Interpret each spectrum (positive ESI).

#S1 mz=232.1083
70.0655 (49) C4H8N+; 94.0290 (226) C5H4NO+; 109.0764 (56) C6H9N2+; 111.0920 (152) C6H11N2+; 137.0712 (57) C7H9N2O+ (C5H5NO lost); 139.0871 (368) C7H11N2O+ (C5H3NO lost); 173.0718 (47) C10H9N2O+ (C2H5NO lost); 175.0870 (128) C10H11N2O+ (C2H3NO lost); 204.1137 (66) C11H14N3O+ (CO lost); 232.1088 (1000) precursor
-> Composition C12H14N3O2+; not identified further. Estimated probability 0.99. Observed at 2.4 min.

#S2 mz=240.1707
70.0656 (1000) C4H8N+; 72.0812 (229) C4H10N+; 86.0966 (373) C5H12N+; 99.0920 (146) C5H11N2+; 105.0336 (120) C7H5O+; 127.0869 (446) C6H11N2O+; 143.1183 (658) C7H15N2O+ (C5H7NO lost); 155.0819 (126) C7H11N2O2+ (C5H11N lost); 156.1137 (95) C7H14N3O+ (C5H8O lost); 183.1486 (150)
-> Composition C12H22N3O2+; not identified further. Class: Carboxylic acids and derivatives. Estimated probability 0.98. Observed at 2.5 min.

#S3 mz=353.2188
70.0655 (1000) C4H8N+; 72.0812 (179) C4H10N+; 86.0603 (178) C4H8NO+; 127.0869 (125) C6H11N2O+; 129.1026 (318) C6H13N2O+; 143.0819 (148) C6H11N2O2+; 155.0818 (162) C7H11N2O2+; 171.0768 (434) C7H11N2O3+; 183.1497 (786) C10H19N2O+; 197.1286 (120) C10H17N2O2+
-> Likely formula C17H28N4O4 ([M+H]+, ion C17H29N4O4+). Class: Carboxylic acids and derivatives. Estimated probability 0.98. Observed at 2.5 min.

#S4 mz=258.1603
70.0655 (63) C4H8N+; 72.0811 (113) C4H10N+; 86.0965 (71) C5H12N+; 130.0503 (51); 155.0860 (44) C12H11+; 184.1126 (1000) C13H14N+ (C2H6N2O lost); 185.1165 (85); 189.1035 (31); 241.1337 (104) C15H17N2O+ (NH3 lost); 258.1608 (301) precursor
-> Tentative composition C15H20N3O+. Estimated probability 0.55. Observed at 2.5 min.

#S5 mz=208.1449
70.0655 (55) C4H8N+; 81.0701 (82) C6H9+; 98.0966 (41) C6H12N+; 110.0716 (1000) C5H8N3+ (C6H10O lost); 111.0919 (66) C6H11N2+ (C5H7NO lost); 116.0712 (60); 163.0868 (115) C9H11N2O+ (C2H7N lost); 190.0874 (38); 191.0828 (42); 208.1476 (84)
-> Likely formula C11H17N3O ([M+H]+, ion C11H18N3O+). Estimated probability 0.95. Observed at 2.5 min.

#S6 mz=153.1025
69.0451 (78) C3H5N2+ (C5H8O lost); 82.0654 (187) C5H8N+ (C3H5NO lost); 93.0699 (129) C7H9+ (CH4N2O lost); 97.0396 (48) C4H5N2O+ (C4H8 lost); 108.0447 (119) C6H6NO+ (C2H7N lost); 111.0807 (207) C7H11O+ (CH2N2 lost); 124.0632 (34) C6H8N2O+•; 130.0172 (41); 136.0758 (30) C8H10NO+ (NH3 lost); 153.1024 (1000) precursor
-> Composition C8H13N2O+; not identified further. Estimated probability 0.99. Observed at 2.5 min.

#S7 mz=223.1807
70.0655 (60) C4H8N+; 126.1160 (59); 149.1076 (461) C9H13N2+ (C4H10O lost); 179.1179 (59) C10H15N2O+ (C3H8 lost); 205.0981 (47); 205.1337 (50); 205.1704 (1000) C13H21N2+ (H2O lost); 206.1737 (81); 207.1138 (59); 223.1806 (286) precursor
-> Likely formula C13H22N2O ([M+H]+, ion C13H23N2O+). Estimated probability 0.75. Observed at 2.5 min.

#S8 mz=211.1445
70.0656 (715) C4H8N+; 72.0812 (298) C4H10N+; 98.0603 (327) C5H8NO+; 105.0338 (390) C7H5O+; 115.0869 (902) C5H11N2O+ (C6H8O lost); 149.0603 (715); 183.1495 (244) C10H19N2O+ (CO lost); 193.0977 (325); 194.1180 (297) C11H16NO2+ (NH3 lost); 211.1449 (1000) precursor
-> Composition C11H19N2O2+; not identified further. Estimated probability 0.98. Observed at 2.6 min.

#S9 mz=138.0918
55.0548 (181) C4H7+ (C4H5NO lost); 69.0338 (556) C4H5O+ (C4H7N lost); 72.0811 (609) C4H10N+ (C4H2O lost); 81.0700 (135) C6H9+ (C2H3NO lost); 83.0493 (111) C5H7O+ (C3H5N lost); 85.0399 (169); 95.0854 (233) C7H11+ (HNCO lost); 98.0602 (1000) C5H8NO+ (C3H4 lost); 98.0965 (177); 112.1122 (164)
-> Composition C8H12NO+; not identified further. Estimated probability 0.97. Observed at 2.6 min.

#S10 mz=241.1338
70.0653 (43) C4H8N+; 109.0763 (148) C6H9N2+; 110.0718 (49); 121.0768 (54) C7H9N2+; 130.1232 (75); 195.1502 (60); 223.1221 (42); 224.1073 (1000) C15H14NO+ (NH3 lost); 225.1109 (73); 241.1328 (756) precursor
-> Composition C15H17N2O+; not identified further. Estimated probability 1.00. Observed at 2.6 min.

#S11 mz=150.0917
58.0657 (122) C3H8N+ (C6H4O lost); 59.0735 (158); 93.0701 (286) C7H9+ (C2H3NO lost); 94.0652 (149) C6H8N+ (C3H4O lost); 95.0603 (172); 96.0807 (126) C6H10N+ (C3H2O lost); 111.0807 (287) C7H11O+ (C2HN lost); 124.0761 (1000) C7H10NO+ (C2H2 lost); 128.0199 (327); 129.0210 (162)
-> Composition C9H12NO+; not identified further. Estimated probability 0.91. Observed at 2.6 min.

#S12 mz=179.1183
70.0654 (234) C4H8N+; 105.0701 (228) C8H9+ (C2H6N2O lost); 121.1015 (496) C9H13+ (CH2N2O lost); 123.0808 (1000) C8H11O+ (C2H4N2 lost); 125.0713 (294) C6H9N2O+ (C4H6 lost); 135.0809 (233) C9H11O+ (CH4N2 lost); 138.0918 (249) C8H12NO+ (C2H3N lost); 154.1228 (234); 162.0914 (267) C10H12NO+ (NH3 lost); 164.1072 (274)
-> Composition C10H15N2O+; not identified further. Estimated probability 0.93. Observed at 2.7 min.

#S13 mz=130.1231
60.0449 (455) C2H6NO+ (C5H10 lost); 71.0859 (108) C5H11+ (C2H5NO lost); 88.0759 (31) C4H10NO+ (C3H6 lost); 88.1124 (19) C5H14N+ (C2H2O lost); 88.9530 (15); 130.1231 (1000) precursor
-> Likely formula C7H15NO ([M+H]+, ion C7H16NO+). Estimated probability 0.97. Observed at 2.7 min.
Ranked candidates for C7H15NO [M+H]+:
- N-pentylacetamide, CCCCCNC(C)=O (7%)
- N-(3-Methylbutyl)acetamide, CC(=O)NCCC(C)C (4%)
- not listed (89%)

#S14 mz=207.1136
70.0656 (89) C4H8N+; 111.0557 (118) C5H7N2O+ (C6H8O lost); 146.0970 (51) C10H12N+ (CH3NO2 lost); 162.0913 (83) C10H12NO+ (CH3NO lost); 163.1234 (74) C10H15N2+ (CO2 lost); 179.1188 (62) C10H15N2O+ (CO lost); 189.1026 (227) C11H13N2O+ (H2O lost); 190.0860 (83) C11H12NO2+ (NH3 lost); 190.1233 (50); 207.1134 (1000) precursor
-> Composition C11H15N2O2+; not identified further. Estimated probability 0.99. Observed at 2.7 min.

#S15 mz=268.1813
70.0656 (239) C4H8N+; 109.0763 (1000) C6H9N2+; 110.0796 (106); 172.1124 (369) C12H14N+ (C5H8N2 lost); 173.1179 (105); 241.1703 (649) C16H21N2+ (HCN lost); 242.1735 (233); 268.1820 (37) precursor
-> Composition C17H22N3+; not identified further. Estimated probability 0.99. Observed at 2.7 min.

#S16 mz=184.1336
86.0967 (307) C5H12N+ (C5H6O2 lost); 88.0759 (160) C4H10NO+ (C6H8O lost); 96.0446 (160) C5H6NO+ (C5H12O lost); 97.0649 (190) C6H9O+ (C4H9NO lost); 98.0603 (322) C5H8NO+ (C5H10O lost); 99.0919 (387); 110.0603 (388) C6H8NO+ (C4H10O lost); 123.0806 (196) C8H11O+ (C2H7NO lost); 166.1231 (828) C10H16NO+ (H2O lost); 184.1330 (1000) precursor
-> Composition C10H18NO2+; not identified further. Estimated probability 0.98. Observed at 2.7 min.

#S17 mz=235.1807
70.0655 (76) C4H8N+; 108.0444 (80) C6H6NO+; 120.0809 (45) C8H10N+; 161.1076 (43) C10H13N2+ (C4H10O lost); 176.1070 (44) C11H14NO+ (C3H9N lost); 190.1233 (53) C12H16NO+ (C2H7N lost); 217.1354 (55); 217.1708 (148) C14H21N2+ (H2O lost); 218.1541 (208) C14H20NO+ (NH3 lost); 235.1806 (1000) precursor
-> Likely formula C14H22N2O ([M+H]+, ion C14H23N2O+). Estimated probability 0.70. Observed at 2.8 min.

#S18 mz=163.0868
91.0543 (812) C7H7+ (C2H4N2O lost); 108.0447 (1000) C6H6NO+ (C3H5N lost); 108.0807 (447) C7H10N+ (C2HNO lost); 120.0809 (393) C8H10N+ (HNCO lost); 122.0964 (296); 123.0554 (263) C6H7N2O+ (C3H4 lost); 123.0804 (364) C8H11O+ (CN2 lost); 137.1073 (317); 138.0916 (767); 147.0919 (345)
-> Composition C9H11N2O+; not identified further. Estimated probability 0.98. Observed at 2.8 min.

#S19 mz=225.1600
70.0654 (504) C4H8N+; 72.0811 (285) C4H10N+; 73.0653 (274) C4H9O+; 86.0966 (334) C5H12N+; 113.0602 (338) C6H9O2+; 165.0912 (363) C10H13O2+ (C2H8N2 lost); 180.1025 (370) C10H14NO2+ (C2H7N lost); 180.1389 (192) C11H18NO+ (CH3NO lost); 183.1496 (243) C10H19N2O+ (C2H2O lost); 225.1604 (1000) precursor
-> Composition C12H21N2O2+; not identified further. Estimated probability 0.98. Observed at 2.8 min.

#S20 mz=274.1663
101.0600 (531) C5H9O2+; 111.0444 (411) C6H7O2+; 111.0809 (676) C7H11O+; 113.0599 (1000) C6H9O2+; 169.1225 (207) C10H17O2+; 175.1122 (239) C12H15O+ (CH9NO4 lost); 193.1228 (754) C12H17O2+ (CH7NO3 lost); 211.1335 (468) C12H19O3+ (CH5NO2 lost); 221.1171 (642) C13H17O3+ (2 H2O + NH3 lost); 239.1281 (604) C13H19O4+ (H2O + NH3 lost)
-> Likely formula C13H20O5 ([M+NH4]+, ion C13H24NO5+). Estimated probability 0.96. Observed at 2.9 min.
Ranked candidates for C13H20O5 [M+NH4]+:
- CC1CC(C)(C2OC(=O)C(C)C(O)C2C)OC1=O (37%)
- CC(=O)C1(C)CC2(O)CC(C)(C(C)=O)OC2(C)O1 (8%)
- not listed (55%)

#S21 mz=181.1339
56.0500 (141) C3H6N+; 88.0759 (1000) C4H10NO+ (C6H7N lost); 121.1013 (47) C9H13+ (CH4N2O lost); 123.0807 (504) C8H11O+ (C2H6N2 lost); 139.1231 (57) C8H15N2+ (C2H2O lost); 149.0712 (75); 150.0553 (200); 162.0916 (42); 164.1071 (104) C10H14NO+ (NH3 lost); 181.1339 (819) precursor
-> Composition C10H17N2O+; not identified further. Estimated probability 1.00. Observed at 2.9 min.

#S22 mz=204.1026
109.0651 (85) C7H9O+ (C5H5NO lost); 134.0969 (94) C9H12N+ (C3H2O2 lost); 158.0968 (48) C11H12N+ (CH2O2 lost); 169.0865 (65); 186.0918 (1000) C12H12NO+ (H2O lost); 187.0967 (71); 204.1001 (68) precursor
-> Composition C12H14NO2+; not identified further. Estimated probability 0.99. Observed at 3.0 min.

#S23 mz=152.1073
70.0656 (431) C4H8N+ (C5H6O lost); 81.0700 (478) C6H9+ (C3H5NO lost); 84.0810 (632) C5H10N+ (C4H4O lost); 95.0856 (903) C7H11+ (C2H3NO lost); 98.0603 (706) C5H8NO+ (C4H6 lost); 99.0556 (721); 109.1015 (934) C8H13+ (HNCO lost); 111.0806 (637) C7H11O+ (C2H3N lost); 112.0763 (1000) C6H10NO+ (C3H4 lost); 112.1122 (491)
-> Composition C9H14NO+; not identified further. Estimated probability 0.97. Observed at 3.0 min.

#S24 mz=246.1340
70.0655 (152); 107.0857 (131) C8H11+; 109.0651 (1000) C7H9O+; 123.0808 (209) C8H11O+; 123.1171 (214) C9H15+; 135.0808 (278) C9H11O+; 165.1279 (152); 169.0862 (909) C9H13O3+ (C2H7NO2 lost); 183.1384 (131); 193.1231 (539)
-> Likely formula C11H16O5 ([M+NH4]+, ion C11H20NO5+). Estimated probability 0.96. Observed at 3.0 min.

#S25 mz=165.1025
72.0811 (301) C4H10N+ (C5H3NO lost); 94.0289 (58) C5H4NO+ (C4H9N lost); 98.0602 (401) C5H8NO+ (C4H5N lost); 105.0450 (116) C6H5N2+ (C3H8O lost); 107.0857 (62) C8H11+ (CH2N2O lost); 119.0862 (57); 123.0812 (75) C8H11O+ (CH2N2 lost); 147.0922 (78) C9H11N2+ (H2O lost); 148.0760 (88) C9H10NO+ (NH3 lost); 165.1022 (1000) precursor
-> Composition C9H13N2O+; not identified further. Estimated probability 1.00. Observed at 3.1 min.

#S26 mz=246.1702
70.0656 (224); 109.0651 (1000) C7H9O+; 123.0807 (203) C8H11O+; 123.1171 (235) C9H15+; 135.0811 (287) C9H11O+; 165.1276 (167) C11H17O+ (CH7NO3 lost); 169.0861 (955) C9H13O3+ (C3H11NO lost); 175.1117 (181) C12H15O+ (H9NO3 lost); 183.1383 (158) C11H19O2+ (CH5NO2 lost); 193.1231 (579) C12H17O2+ (2 H2O + NH3 lost)
-> Composition C12H24NO4+; not identified further. Estimated probability 1.00. Observed at 3.1 min.

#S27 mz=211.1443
70.0654 (45) C4H8N+; 72.0812 (601) C4H10N+; 86.0965 (50) C5H12N+; 88.1121 (80) C5H14N+; 97.0651 (57) C6H9O+; 114.0916 (1000) C6H12NO+ (C5H7NO lost); 142.0863 (124) C7H12NO2+ (C4H7N lost); 168.1384 (56) C10H18NO+ (HNCO lost); 186.0920 (51); 196.1339 (52)
-> Composition C11H19N2O2+; not identified further. Estimated probability 1.00. Observed at 3.1 min.

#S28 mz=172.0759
91.0544 (1000) C7H7+ (C4H3NO lost); 96.0445 (68) C5H6NO+ (C6H4 lost); 97.0649 (38); 129.0701 (65) C10H9+ (HNCO lost); 146.0969 (57); 147.0911 (75)
-> Composition C11H10NO+; not identified further. Estimated probability 0.99. Observed at 3.1 min.

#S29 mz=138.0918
55.0548 (211) C4H7+ (C4H5NO lost); 69.0339 (219) C4H5O+ (C4H7N lost); 70.0655 (327) C4H8N+ (C4H4O lost); 83.0494 (290) C5H7O+ (C3H5N lost); 84.0810 (1000) C5H10N+ (C3H2O lost); 95.0857 (682) C7H11+ (HNCO lost); 97.0650 (303) C6H9O+ (C2H3N lost); 98.0967 (562); 121.1015 (227); 123.0807 (308)
-> Composition C8H12NO+; not identified further. Estimated probability 0.98. Observed at 3.1 min.

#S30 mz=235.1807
58.0656 (87) C3H8N+; 70.0655 (45) C4H8N+; 88.1123 (281) C5H14N+; 120.0812 (1000) C8H10N+; 121.0846 (40); 140.1440 (83) C9H18N+ (C5H5NO lost); 190.1232 (50) C12H16NO+ (C2H7N lost); 218.1180 (39); 218.1538 (70) C14H20NO+ (NH3 lost); 235.1806 (159) precursor
-> Likely formula C14H22N2O ([M+H]+, ion C14H23N2O+). Estimated probability 0.87. Observed at 3.1 min.

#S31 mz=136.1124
55.0184 (53); 80.0497 (54) C5H6N+ (C4H8 lost); 82.0653 (49) C5H8N+ (C4H6 lost); 91.0542 (70) C7H7+ (C2H7N lost); 93.0574 (65) C6H7N+•; 94.0653 (307) C6H8N+ (C3H6 lost); 95.0858 (77) C7H11+ (C2H3N lost); 107.0734 (63) C7H9N+•; 108.0811 (287) C7H10N+ (C2H4 lost); 136.1126 (1000) precursor
-> Composition C9H14N+; not identified further. Estimated probability 1.00. Observed at 3.2 min.

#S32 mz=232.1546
86.0966 (231); 95.0856 (229) C7H11+; 97.0650 (1000) C6H9O+; 98.0682 (134); 99.0443 (449) C5H7O2+; 101.0599 (139) C5H9O2+; 120.0812 (924); 123.0807 (179) C8H11O+; 205.1343 (132); 215.1172 (146)
-> Composition C11H22NO4+; not identified further. Estimated probability 1.00. Observed at 3.2 min.

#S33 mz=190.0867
96.0445 (1000) C5H6NO+ (C6H6O lost); 190.0867 (915) precursor
-> Composition C11H12NO2+; not identified further. Estimated probability 0.97. Observed at 3.2 min.

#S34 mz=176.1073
60.0450 (125) C2H6NO+; 91.0542 (602) C7H7+ (C4H7NO lost); 105.0702 (1000) C8H9+ (C3H5NO lost); 119.0860 (388) C9H11+ (C2H3NO lost); 133.1017 (196) C10H13+ (HNCO lost); 136.0761 (623) C8H10NO+ (C3H4 lost); 136.1127 (167); 137.0966 (145) C9H13O+ (C2HN lost); 150.0914 (121) C9H12NO+ (C2H2 lost); 161.0963 (122)
-> Composition C11H14NO+; not identified further. Estimated probability 0.98. Observed at 3.2 min.

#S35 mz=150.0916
57.0339 (524) C3H5O+ (C6H7N lost); 96.0445 (1000) C5H6NO+ (C4H6 lost); 96.0808 (589) C6H10N+ (C3H2O lost); 107.0856 (377) C8H11+ (HNCO lost); 110.0603 (910) C6H8NO+ (C3H4 lost); 110.0967 (907); 124.0760 (458) C7H10NO+ (C2H2 lost); 124.1123 (841); 128.0199 (627); 129.0205 (400)
-> Composition C9H12NO+; not identified further. Estimated probability 0.93. Observed at 3.3 min.

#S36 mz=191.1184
124.0762 (65) C7H10NO+ (C4H5N lost); 146.0969 (81) C10H12N+ (CH3NO lost); 148.1124 (73) C10H14N+ (HNCO lost); 149.0707 (75) C8H9N2O+ (C3H6 lost); 149.1077 (71) C9H13N2+ (C2H2O lost); 160.0761 (105) C10H10NO+ (CH5N lost); 163.1230 (78) C10H15N2+ (CO lost); 164.1075 (64) C10H14NO+ (HCN lost); 174.0911 (125) C11H12NO+ (NH3 lost); 191.1185 (1000) precursor
-> Composition C11H15N2O+; not identified further. Estimated probability 0.97. Observed at 3.3 min.

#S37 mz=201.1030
95.0856 (50); 105.0702 (126) C8H9+ (C4H4N2O lost); 113.0964 (34); 123.0806 (51) C8H11O+ (C4H2N2 lost); 128.1438 (43); 156.0811 (35) C11H10N+ (CH3NO lost); 158.0972 (67) C11H12N+ (HNCO lost); 159.0919 (35) C10H11N2+ (C2H2O lost); 173.1077 (57) C11H13N2+ (CO lost); 201.1027 (1000) precursor
-> Tentative composition C12H13N2O+. Estimated probability 0.54. Observed at 3.3 min.

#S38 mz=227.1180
84.0809 (39) C5H10N+; 86.0965 (53); 109.0648 (110) C7H9O+; 121.0764 (44) C7H9N2+; 123.0808 (208) C8H11O+; 149.0713 (795) C8H9N2O+ (C6H6 lost); 149.0964 (68) C10H13O+ (C4H2N2 lost); 150.0750 (44); 169.0867 (100); 227.1184 (1000) precursor
-> Composition C14H15N2O+; not identified further. Estimated probability 0.92. Observed at 3.3 min.

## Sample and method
Sample origin: Homo sapiens
Instrument: Q Exactive
Run details: treatment: hydrogen peroxide bleaching; material: tooth crown (enamel and dentin); method: C18 LC-MS/MS positive mode DDA, Q Exactive
Dataset: phase 3 300 human teeth samples
